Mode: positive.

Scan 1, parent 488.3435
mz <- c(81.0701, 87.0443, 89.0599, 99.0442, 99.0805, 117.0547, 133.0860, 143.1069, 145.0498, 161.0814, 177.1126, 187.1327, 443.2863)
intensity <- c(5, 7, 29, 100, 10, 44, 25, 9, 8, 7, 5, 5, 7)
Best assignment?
C22H50NO10+; most likely C22H46O10 as [M+NH4]+. No structure assigned. (p = 0.94). Retention 4.9 min.
Annotated peaks: 443.2863: C20H43O10+ (loss of C2H7N); 187.1327: C10H19O3+; 177.1126: C8H17O4+; 161.0814: C7H13O4+; 145.0498: C6H9O4+; 143.1069: C8H15O2+; 133.0860: C6H13O3+; 117.0547: C5H9O3+; 99.0805: C6H11O+; 99.0442: C5H7O2+; 89.0599: C4H9O2+; 87.0443: C4H7O2+; 81.0701: C6H9+

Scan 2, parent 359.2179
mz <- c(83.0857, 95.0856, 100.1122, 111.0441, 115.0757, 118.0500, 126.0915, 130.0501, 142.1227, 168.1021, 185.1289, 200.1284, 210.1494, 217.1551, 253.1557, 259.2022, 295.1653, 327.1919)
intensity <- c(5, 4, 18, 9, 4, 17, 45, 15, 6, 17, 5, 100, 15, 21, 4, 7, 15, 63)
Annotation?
C17H31N2O6+; most likely C17H30N2O6 as [M+H]+. No structure assigned. (p = 0.99). Retention 5.4 min.
Annotated peaks: 327.1919: C16H27N2O5+ (loss of CH4O); 295.1653: C15H23N2O4+ (loss of C2H8O2); 259.2022: C13H27N2O3+; 253.1557: C13H21N2O3+; 217.1551: C10H21N2O3+; 210.1494: C12H20NO2+; 200.1284: C10H18NO3+; 185.1289: C9H17N2O2+; 168.1021: C9H14NO2+; 142.1227: C8H16NO+; 130.0501: C5H8NO3+; 126.0915: C7H12NO+; 118.0500: C4H8NO3+; 115.0757: C6H11O2+; 111.0441: C6H7O2+; 100.1122: C6H14N+; 95.0856: C7H11+; 83.0857: C6H11+

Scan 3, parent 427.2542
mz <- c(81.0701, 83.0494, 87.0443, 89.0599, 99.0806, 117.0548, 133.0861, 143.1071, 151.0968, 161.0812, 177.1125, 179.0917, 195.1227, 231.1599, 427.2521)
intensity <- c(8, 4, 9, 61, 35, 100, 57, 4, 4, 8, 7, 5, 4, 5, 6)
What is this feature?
C19H39O10+; most likely C19H38O10 as [M+H]+. No structure assigned. (p = 0.90). Retention 5.6 min.
Annotated peaks: 427.2521: C19H39O10+ (precursor); 231.1599: C12H23O4+; 195.1227: C8H19O5+; 179.0917: C7H15O5+; 177.1125: C8H17O4+; 161.0812: C7H13O4+; 151.0968: C6H15O4+; 143.1071: C8H15O2+; 133.0861: C6H13O3+; 117.0548: C5H9O3+; 99.0806: C6H11O+; 89.0599: C4H9O2+; 87.0443: C4H7O2+; 83.0494: C5H7O+; 81.0701: C6H9+

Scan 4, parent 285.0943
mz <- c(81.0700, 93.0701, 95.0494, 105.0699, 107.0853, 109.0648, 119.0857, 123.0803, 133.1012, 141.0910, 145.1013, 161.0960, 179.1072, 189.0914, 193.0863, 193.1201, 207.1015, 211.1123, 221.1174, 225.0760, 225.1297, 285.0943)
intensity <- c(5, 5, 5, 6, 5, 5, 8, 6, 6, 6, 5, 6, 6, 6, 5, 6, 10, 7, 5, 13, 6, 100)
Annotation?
C11H18NaO7+; most likely C11H18O7 as [M+Na]+. No structure assigned. This ion alone may not settle the call. (p = 0.93). Retention 5.7 min.
Annotated peaks: 285.0943: C11H18NaO7+ (precursor); 225.0760: C11H13O5+ (loss of H5NaO2); 193.0863: C11H13O3+ (loss of H5NaO4); 141.0910: C8H13O2+; 133.1012: C10H13+; 123.0803: C8H11O+; 119.0857: C9H11+; 109.0648: C7H9O+; 107.0853: C8H11+; 105.0699: C8H9+; 95.0494: C6H7O+; 93.0701: C7H9+; 81.0700: C6H9+

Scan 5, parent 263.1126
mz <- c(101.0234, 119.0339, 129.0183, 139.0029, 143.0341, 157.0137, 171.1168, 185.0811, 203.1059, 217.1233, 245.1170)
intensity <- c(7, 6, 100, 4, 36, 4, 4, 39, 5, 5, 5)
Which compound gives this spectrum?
C11H19O7+; most likely C11H18O7 as [M+H]+. No structure assigned. (p = 0.95). Retention 5.7 min.
Chance of each structure for C11H18O7 [M+H]+: 0.05 CCCCOC(=O)CC(O)(CC(=O)OC)C(=O)O (in silico); 0.04 CCCCOC(=O)CC(O)(CC(=O)O)C(=O)OC (in silico); 0.03 CCCOC(=O)CC(O)(CC(=O)OC)C(=O)OC; 0.88 not listed
Annotated peaks: 185.0811: C9H13O4+ (loss of C2H6O3); 143.0341: C6H7O4+; 129.0183: C5H5O4+; 119.0339: C4H7O4+; 101.0234: C4H5O3+

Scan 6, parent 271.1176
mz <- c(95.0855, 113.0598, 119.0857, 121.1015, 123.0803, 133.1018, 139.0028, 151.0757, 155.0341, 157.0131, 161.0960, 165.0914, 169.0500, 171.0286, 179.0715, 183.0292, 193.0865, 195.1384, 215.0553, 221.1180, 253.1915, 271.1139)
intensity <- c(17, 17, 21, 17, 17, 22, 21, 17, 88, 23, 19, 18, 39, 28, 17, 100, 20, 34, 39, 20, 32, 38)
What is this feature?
The ion is C13H19O6+. (p = 0.91). Retention 5.9 min.
Annotated peaks: 215.0553: C9H11O6+ (loss of C4H8); 193.0865: C11H13O3+ (loss of C2H6O3); 183.0292: C8H7O5+ (loss of C5H12O); 171.0286: C7H7O5+; 169.0500: C8H9O4+; 165.0914: C10H13O2+; 161.0960: C11H13O+; 157.0131: C6H5O5+; 155.0341: C7H7O4+; 151.0757: C9H11O2+; 133.1018: C10H13+; 123.0803: C8H11O+; 121.1015: C9H13+; 119.0857: C9H11+; 113.0598: C6H9O2+; 95.0855: C7H11+

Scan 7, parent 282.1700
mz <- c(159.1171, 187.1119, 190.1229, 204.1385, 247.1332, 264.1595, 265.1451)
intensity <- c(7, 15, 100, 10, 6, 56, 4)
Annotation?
C15H24NO4+; most likely C15H23NO4 as [M+H]+. No structure assigned. (p = 0.91). Retention 5.9 min.
Annotated peaks: 264.1595: C15H22NO3+ (loss of H2O); 247.1332: C15H19O3+ (loss of H2O + NH3); 204.1385: C13H18NO+ (loss of C2H6O3); 190.1229: C12H16NO+ (loss of C3H8O3); 187.1119: C13H15O+ (loss of C2H9NO3); 159.1171: C12H15+

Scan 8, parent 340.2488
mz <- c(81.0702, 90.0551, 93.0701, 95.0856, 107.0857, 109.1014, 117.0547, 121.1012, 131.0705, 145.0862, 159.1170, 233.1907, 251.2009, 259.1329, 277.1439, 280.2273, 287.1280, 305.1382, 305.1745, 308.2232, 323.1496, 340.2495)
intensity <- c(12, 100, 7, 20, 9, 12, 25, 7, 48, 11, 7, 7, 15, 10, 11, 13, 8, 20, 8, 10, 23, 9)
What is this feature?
The ion is C19H34NO4+. (p = 1.00). Retention 6.0 min.
Annotated peaks: 340.2495: C19H34NO4+ (precursor); 308.2232: C18H30NO3+ (loss of CH4O); 280.2273: C17H30NO2+ (loss of C2H4O2); 251.2009: C16H27O2+ (loss of C3H7NO2); 233.1907: C16H25O+; 159.1170: C12H15+; 145.0862: C7H13O3+; 131.0705: C6H11O3+; 121.1012: C9H13+; 117.0547: C5H9O3+; 109.1014: C8H13+; 107.0857: C8H11+; 95.0856: C7H11+; 93.0701: C7H9+; 90.0551: C3H8NO2+; 81.0702: C6H9+

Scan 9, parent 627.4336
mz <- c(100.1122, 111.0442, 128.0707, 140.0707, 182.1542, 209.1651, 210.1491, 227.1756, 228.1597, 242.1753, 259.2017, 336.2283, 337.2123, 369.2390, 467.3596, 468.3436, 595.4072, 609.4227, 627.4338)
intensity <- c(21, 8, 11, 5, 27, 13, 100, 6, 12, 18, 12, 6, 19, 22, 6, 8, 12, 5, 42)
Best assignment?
C32H59N4O8+; most likely C32H58N4O8 as [M+H]+. No structure assigned. (p = 0.99). Retention 6.7 min.
Annotated peaks: 627.4338: C32H59N4O8+ (precursor); 609.4227: C32H57N4O7+ (loss of H2O); 595.4072: C31H55N4O7+ (loss of CH4O); 468.3436: C25H46N3O5+; 369.2390: C19H33N2O5+; 337.2123: C18H29N2O4+; 336.2283: C18H30N3O3+; 259.2017: C13H27N2O3+; 242.1753: C13H24NO3+; 228.1597: C12H22NO3+; 227.1756: C12H23N2O2+; 210.1491: C12H20NO2+; 209.1651: C12H21N2O+; 182.1542: C11H20NO+; 140.0707: C7H10NO2+; 128.0707: C6H10NO2+; 111.0442: C6H7O2+; 100.1122: C6H14N+

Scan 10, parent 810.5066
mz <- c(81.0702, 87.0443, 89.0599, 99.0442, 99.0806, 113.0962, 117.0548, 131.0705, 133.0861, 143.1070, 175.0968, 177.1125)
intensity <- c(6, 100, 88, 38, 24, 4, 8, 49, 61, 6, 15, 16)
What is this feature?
C36H76NO18+; most likely C36H72O18 as [M+NH4]+. No structure assigned. (p = 0.90). Retention 6.7 min.
Annotated peaks: 177.1125: C8H17O4+; 175.0968: C8H15O4+; 143.1070: C8H15O2+; 133.0861: C6H13O3+; 131.0705: C6H11O3+; 117.0548: C5H9O3+; 113.0962: C7H13O+; 99.0806: C6H11O+; 99.0442: C5H7O2+; 89.0599: C4H9O2+; 87.0443: C4H7O2+; 81.0702: C6H9+

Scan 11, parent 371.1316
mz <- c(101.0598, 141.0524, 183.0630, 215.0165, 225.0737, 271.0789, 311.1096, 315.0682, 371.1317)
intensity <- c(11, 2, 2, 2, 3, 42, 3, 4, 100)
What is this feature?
C15H24NaO9+; most likely C15H24O9 as [M+Na]+. No structure assigned. (p = 0.99). Retention 6.9 min.
Annotated peaks: 371.1317: C15H24NaO9+ (precursor); 315.0682: C11H16NaO9+ (loss of C4H8); 311.1096: C13H20NaO7+ (loss of C2H4O2); 271.0789: C10H16NaO7+; 225.0737: C9H14NaO5+; 215.0165: C6H8NaO7+; 183.0630: C7H12NaO4+; 141.0524: C5H10NaO3+; 101.0598: C5H9O2+

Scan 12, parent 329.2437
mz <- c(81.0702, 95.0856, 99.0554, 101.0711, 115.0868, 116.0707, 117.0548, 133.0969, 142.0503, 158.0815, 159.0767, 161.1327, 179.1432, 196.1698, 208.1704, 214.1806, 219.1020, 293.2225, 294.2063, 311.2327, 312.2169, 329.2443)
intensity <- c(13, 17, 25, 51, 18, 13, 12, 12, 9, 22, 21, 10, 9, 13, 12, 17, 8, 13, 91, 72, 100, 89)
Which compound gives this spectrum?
The ion is C17H33N2O4+. Likely class: Carboxylic acids and derivatives. (p = 0.99). Retention 7.0 min.
Annotated peaks: 329.2443: C17H33N2O4+ (precursor); 312.2169: C17H30NO4+ (loss of NH3); 311.2327: C17H31N2O3+ (loss of H2O); 294.2063: C17H28NO3+ (loss of H2O + NH3); 293.2225: C17H29N2O2+ (loss of 2 H2O); 214.1806: C12H24NO2+; 208.1704: C13H22NO+; 196.1698: C12H22NO+; 179.1432: C12H19O+; 161.1327: C12H17+; 159.0767: C6H11N2O3+; 158.0815: C7H12NO3+; 142.0503: C6H8NO3+; 133.0969: C5H13N2O2+; 117.0548: C5H9O3+; 116.0707: C5H10NO2+; 115.0868: C5H11N2O+; 101.0711: C4H9N2O+; 99.0554: C4H7N2O+; 95.0856: C7H11+; 81.0702: C6H9+

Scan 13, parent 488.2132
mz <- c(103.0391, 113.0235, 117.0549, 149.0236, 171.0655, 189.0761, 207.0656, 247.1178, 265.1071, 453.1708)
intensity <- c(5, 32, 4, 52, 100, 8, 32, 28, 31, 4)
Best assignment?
C22H34NO11+; most likely C22H30O11 as [M+NH4]+. No structure assigned. (p = 0.92). Retention 7.1 min.
Annotated peaks: 265.1071: C14H17O5+; 247.1178: C11H19O6+; 207.0656: C11H11O4+; 189.0761: C8H13O5+; 171.0655: C8H11O4+; 149.0236: C8H5O3+; 117.0549: C5H9O3+; 113.0235: C5H5O3+; 103.0391: C4H7O3+

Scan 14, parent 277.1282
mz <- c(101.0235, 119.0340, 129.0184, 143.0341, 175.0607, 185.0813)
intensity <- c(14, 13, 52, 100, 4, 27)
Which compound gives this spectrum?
C12H21O7+; most likely C12H20O7 as [M+H]+. No structure assigned. (p = 0.97). Retention 7.3 min.
Chance of each structure for C12H20O7 [M+H]+: 0.50 CCCCOC(=O)CC(O)(CC(=O)OC)C(=O)OC; 0.50 not listed
Annotated peaks: 185.0813: C9H13O4+ (loss of C3H8O3); 175.0607: C7H11O5+; 143.0341: C6H7O4+; 129.0184: C5H5O4+; 119.0340: C4H7O4+; 101.0235: C4H5O3+

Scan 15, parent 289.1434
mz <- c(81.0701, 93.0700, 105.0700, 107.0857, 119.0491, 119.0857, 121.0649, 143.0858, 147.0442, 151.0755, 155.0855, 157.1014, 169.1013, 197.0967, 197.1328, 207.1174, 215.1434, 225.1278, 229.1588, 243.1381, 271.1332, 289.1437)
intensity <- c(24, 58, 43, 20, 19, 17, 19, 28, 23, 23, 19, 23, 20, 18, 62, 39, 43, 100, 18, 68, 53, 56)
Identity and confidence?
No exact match. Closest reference: a known compound, CC1C(=O)OC2C3=C(CO)C(=O)C=CC3(C)CCC12 ([M+H]+ 263.1278), shifted by +26.0157 (+C2H2). That gives C17H20O4 ([M+H]+). The scaffold is a hypothesis. Retention 7.3 min.
Annotated peaks: 289.1437: C17H21O4+ (precursor); 271.1332: C17H19O3+ (loss of H2O); 243.1381: C16H19O2+ (loss of CH2O2); 225.1278: C16H17O+ (loss of CH2O2 + H2O); 215.1434: C15H19O+ (loss of C2H2O3); 207.1174: C16H15+ (loss of CH6O4); 197.1328: C15H17+ (loss of C2H4O4); 197.0967: C14H13O+ (loss of C3H8O3); 169.1013: C13H13+; 157.1014: C12H13+; 155.0855: C12H11+; 143.0858: C11H11+; 121.0649: C8H9O+; 119.0857: C9H11+; 119.0491: C8H7O+; 107.0857: C8H11+; 105.0700: C8H9+; 93.0700: C7H9+; 81.0701: C6H9+

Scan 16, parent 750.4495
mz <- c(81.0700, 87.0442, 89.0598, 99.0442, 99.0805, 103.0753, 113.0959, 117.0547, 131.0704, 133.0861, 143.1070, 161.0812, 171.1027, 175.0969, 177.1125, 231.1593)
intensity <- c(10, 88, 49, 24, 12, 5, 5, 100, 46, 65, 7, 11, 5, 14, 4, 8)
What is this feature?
C33H68NO17+; most likely C33H64O17 as [M+NH4]+. No structure assigned. Likely class: Carboxylic acids and derivatives. (p = 0.99). Retention 7.5 min.
Chance of each structure for C33H64O17 [M+NH4]+: 0.04 COC(=O)COCCOCCOCCOCCOCCOCCOCCOCCOCCOCCOCCOCCOCC(=O)OC(C)(C)C; 0.04 CC(C)(C)OC(=O)COCCOCCOCCOCCOCCOCCOCCOCCOCCOCCOCCOCCOCCC(=O)O; 0.04 CCOC(=O)CCOCCOCCOCCOCCOCCOCCOCCOCCOCCOCCOCCOCCOCCC(=O)OC; 0.88 not listed
Annotated peaks: 231.1593: C12H23O4+; 177.1125: C8H17O4+; 175.0969: C8H15O4+; 171.1027: C9H15O3+; 161.0812: C7H13O4+; 143.1070: C8H15O2+; 133.0861: C6H13O3+; 131.0704: C6H11O3+; 117.0547: C5H9O3+; 113.0959: C7H13O+; 103.0753: C5H11O2+; 99.0805: C6H11O+; 99.0442: C5H7O2+; 89.0598: C4H9O2+; 87.0442: C4H7O2+; 81.0700: C6H9+

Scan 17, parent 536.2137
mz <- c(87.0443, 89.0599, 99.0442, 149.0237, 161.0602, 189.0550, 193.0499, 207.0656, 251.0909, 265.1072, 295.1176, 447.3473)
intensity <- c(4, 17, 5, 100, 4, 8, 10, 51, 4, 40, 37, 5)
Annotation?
C26H34NO11+; most likely C26H30O11 as [M+NH4]+. No structure assigned. (p = 0.99). Retention 7.9 min.
Annotated peaks: 295.1176: C15H19O6+; 265.1072: C14H17O5+; 251.0909: C13H15O5+; 207.0656: C11H11O4+; 193.0499: C10H9O4+; 189.0550: C11H9O3+; 161.0602: C10H9O2+; 149.0237: C8H5O3+; 99.0442: C5H7O2+; 89.0599: C4H9O2+; 87.0443: C4H7O2+

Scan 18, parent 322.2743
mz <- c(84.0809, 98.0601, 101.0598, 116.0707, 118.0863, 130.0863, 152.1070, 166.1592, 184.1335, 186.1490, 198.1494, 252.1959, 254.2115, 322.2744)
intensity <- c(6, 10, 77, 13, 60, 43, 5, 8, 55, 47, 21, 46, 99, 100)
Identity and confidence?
The ion is C20H36NO2+. (p = 0.95). Retention 8.0 min.
Annotated peaks: 322.2744: C20H36NO2+ (precursor); 254.2115: C15H28NO2+ (loss of C5H8); 252.1959: C15H26NO2+ (loss of C5H10); 198.1494: C11H20NO2+; 186.1490: C10H20NO2+; 184.1335: C10H18NO2+; 166.1592: C11H20N+; 152.1070: C9H14NO+; 130.0863: C6H12NO2+; 118.0863: C5H12NO2+; 116.0707: C5H10NO2+; 101.0598: C5H9O2+; 98.0601: C5H8NO+; 84.0809: C5H10N+

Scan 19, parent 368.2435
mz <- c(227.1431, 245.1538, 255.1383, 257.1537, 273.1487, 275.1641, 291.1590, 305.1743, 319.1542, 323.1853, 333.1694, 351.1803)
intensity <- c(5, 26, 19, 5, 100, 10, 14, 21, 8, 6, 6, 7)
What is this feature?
C20H34NO5+; most likely C20H30O5 as [M+NH4]+. No structure assigned. (p = 0.96). Retention 8.1 min.
Annotated peaks: 323.1853: C18H27O5+ (loss of C2H7N); 305.1743: C18H25O4+ (loss of C2H9NO); 291.1590: C17H23O4+ (loss of C3H11NO); 275.1641: C17H23O3+ (loss of C3H11NO2); 273.1487: C17H21O3+ (loss of C3H13NO2); 257.1537: C17H21O2+; 255.1383: C17H19O2+

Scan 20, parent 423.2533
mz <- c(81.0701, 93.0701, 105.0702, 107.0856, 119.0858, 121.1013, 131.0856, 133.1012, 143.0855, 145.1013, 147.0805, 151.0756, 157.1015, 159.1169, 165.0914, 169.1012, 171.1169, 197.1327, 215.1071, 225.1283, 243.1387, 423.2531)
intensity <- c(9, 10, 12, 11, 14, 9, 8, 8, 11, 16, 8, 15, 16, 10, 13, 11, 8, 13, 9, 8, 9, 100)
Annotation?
The ion is C27H35O4+. (p = 0.97). Retention 8.1 min.
Annotated peaks: 423.2531: C27H35O4+ (precursor); 243.1387: C16H19O2+; 225.1283: C16H17O+; 215.1071: C14H15O2+; 197.1327: C15H17+; 171.1169: C13H15+; 169.1012: C13H13+; 165.0914: C10H13O2+; 159.1169: C12H15+; 157.1015: C12H13+; 151.0756: C9H11O2+; 147.0805: C10H11O+; 145.1013: C11H13+; 143.0855: C11H11+; 133.1012: C10H13+; 131.0856: C10H11+; 121.1013: C9H13+; 119.0858: C9H11+; 107.0856: C8H11+; 105.0702: C8H9+; 93.0701: C7H9+; 81.0701: C6H9+

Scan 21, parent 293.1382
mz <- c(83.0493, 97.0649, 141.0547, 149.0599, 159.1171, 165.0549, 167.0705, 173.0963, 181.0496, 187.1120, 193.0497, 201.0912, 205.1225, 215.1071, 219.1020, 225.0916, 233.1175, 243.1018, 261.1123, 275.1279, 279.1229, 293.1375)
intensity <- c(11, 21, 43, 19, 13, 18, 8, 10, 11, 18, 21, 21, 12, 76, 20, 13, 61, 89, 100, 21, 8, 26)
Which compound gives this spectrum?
The ion is C16H21O5+. (p = 1.00). Retention 8.2 min.
Annotated peaks: 293.1375: C16H21O5+ (precursor); 279.1229: C15H19O5+ (loss of CH2); 275.1279: C16H19O4+ (loss of H2O); 261.1123: C15H17O4+ (loss of CH4O); 243.1018: C15H15O3+ (loss of CH6O2); 233.1175: C14H17O3+ (loss of C2H4O2); 225.0916: C15H13O2+ (loss of CH8O3); 219.1020: C13H15O3+ (loss of C3H6O2); 215.1071: C14H15O2+ (loss of C2H6O3); 205.1225: C13H17O2+ (loss of C3H4O3); 201.0912: C13H13O2+ (loss of C3H8O3); 193.0497: C10H9O4+; 187.1120: C13H15O+; 181.0496: C9H9O4+; 173.0963: C12H13O+; 167.0705: C9H11O3+; 165.0549: C9H9O3+; 159.1171: C12H15+; 149.0599: C9H9O2+; 141.0547: C7H9O3+; 97.0649: C6H9O+; 83.0493: C5H7O+

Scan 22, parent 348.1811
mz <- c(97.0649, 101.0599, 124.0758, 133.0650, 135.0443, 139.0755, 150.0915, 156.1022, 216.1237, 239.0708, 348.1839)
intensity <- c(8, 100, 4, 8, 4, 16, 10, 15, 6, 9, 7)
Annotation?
The ion is C19H26NO5+. (p = 0.97). Retention 8.2 min.
Annotated peaks: 348.1839: C19H26NO5+ (precursor); 216.1237: C10H18NO4+; 156.1022: C8H14NO2+; 150.0915: C9H12NO+; 139.0755: C8H11O2+; 135.0443: C8H7O2+; 133.0650: C9H9O+; 124.0758: C7H10NO+; 101.0599: C5H9O2+; 97.0649: C6H9O+

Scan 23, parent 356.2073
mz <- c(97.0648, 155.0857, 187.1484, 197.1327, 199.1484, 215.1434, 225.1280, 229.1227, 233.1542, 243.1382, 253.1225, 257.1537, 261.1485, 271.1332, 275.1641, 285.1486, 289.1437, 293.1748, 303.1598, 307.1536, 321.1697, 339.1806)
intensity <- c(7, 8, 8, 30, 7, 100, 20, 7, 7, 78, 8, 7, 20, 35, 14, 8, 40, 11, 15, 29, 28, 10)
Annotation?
C18H30NO6+; most likely C18H26O6 as [M+NH4]+. No structure assigned. (p = 0.96). Retention 8.2 min.
Annotated peaks: 339.1806: C18H27O6+ (loss of NH3); 321.1697: C18H25O5+ (loss of H2O + NH3); 307.1536: C17H23O5+ (loss of CH7NO); 303.1598: C18H23O4+ (loss of 2 H2O + NH3); 293.1748: C17H25O4+ (loss of CH5NO2); 289.1437: C17H21O4+ (loss of CH9NO2); 285.1486: C18H21O3+ (loss of H9NO3); 275.1641: C17H23O3+ (loss of CH7NO3); 271.1332: C17H19O3+ (loss of CH11NO3); 261.1485: C16H21O3+ (loss of C2H9NO3); 257.1537: C17H21O2+ (loss of CH9NO4); 253.1225: C17H17O2+; 243.1382: C16H19O2+; 233.1542: C15H21O2+; 229.1227: C15H17O2+; 225.1280: C16H17O+; 215.1434: C15H19O+; 199.1484: C15H19+; 197.1327: C15H17+; 187.1484: C14H19+; 155.0857: C12H11+; 97.0648: C6H9O+

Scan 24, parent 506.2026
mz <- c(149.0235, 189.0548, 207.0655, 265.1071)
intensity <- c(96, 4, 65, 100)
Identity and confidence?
C25H32NO10+; most likely C25H28O10 as [M+NH4]+. No structure assigned. Likely class: Carboxylic acids and derivatives. (p = 0.96). Retention 8.3 min.
Chance of each structure for C25H28O10 [M+NH4]+: 0.06 CC(O)COC(=O)c1ccc(C(=O)OCC(C)OC(=O)c2ccc(C(=O)OCC(C)O)cc2)cc1; 0.04 CC(O)COC(=O)c1ccccc1C(=O)OCC(C)OC(=O)c1ccccc1C(=O)OCC(C)O (in silico); 0.90 not listed
Annotated peaks: 265.1071: C14H17O5+; 207.0655: C11H11O4+; 189.0548: C11H9O3+; 149.0235: C8H5O3+

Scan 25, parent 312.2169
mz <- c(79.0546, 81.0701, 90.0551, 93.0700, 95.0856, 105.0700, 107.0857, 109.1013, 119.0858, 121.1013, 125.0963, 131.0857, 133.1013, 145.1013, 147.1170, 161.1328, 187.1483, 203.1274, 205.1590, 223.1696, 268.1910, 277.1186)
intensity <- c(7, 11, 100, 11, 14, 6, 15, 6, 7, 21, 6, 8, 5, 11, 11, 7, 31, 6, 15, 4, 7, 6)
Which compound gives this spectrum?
The ion is C17H30NO4+. (p = 1.00). Retention 8.7 min.
Annotated peaks: 268.1910: C15H26NO3+ (loss of C2H4O); 223.1696: C14H23O2+ (loss of C3H7NO2); 205.1590: C14H21O+; 203.1274: C10H19O4+; 187.1483: C14H19+; 161.1328: C12H17+; 147.1170: C11H15+; 145.1013: C11H13+; 133.1013: C10H13+; 131.0857: C10H11+; 125.0963: C8H13O+; 121.1013: C9H13+; 119.0858: C9H11+; 109.1013: C8H13+; 107.0857: C8H11+; 105.0700: C8H9+; 95.0856: C7H11+; 93.0700: C7H9+; 90.0551: C3H8NO2+; 81.0701: C6H9+; 79.0546: C6H7+

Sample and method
Source given for the study: environmental samples
Acquired on: Q Exactive
Study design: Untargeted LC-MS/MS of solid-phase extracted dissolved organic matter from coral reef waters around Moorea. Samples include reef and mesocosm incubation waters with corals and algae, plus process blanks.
Run details: extract: solid-phase extraction (PPL); material: reef seawater dissolved organic matter (PPL extract); setting: coral reef, Moorea
Title: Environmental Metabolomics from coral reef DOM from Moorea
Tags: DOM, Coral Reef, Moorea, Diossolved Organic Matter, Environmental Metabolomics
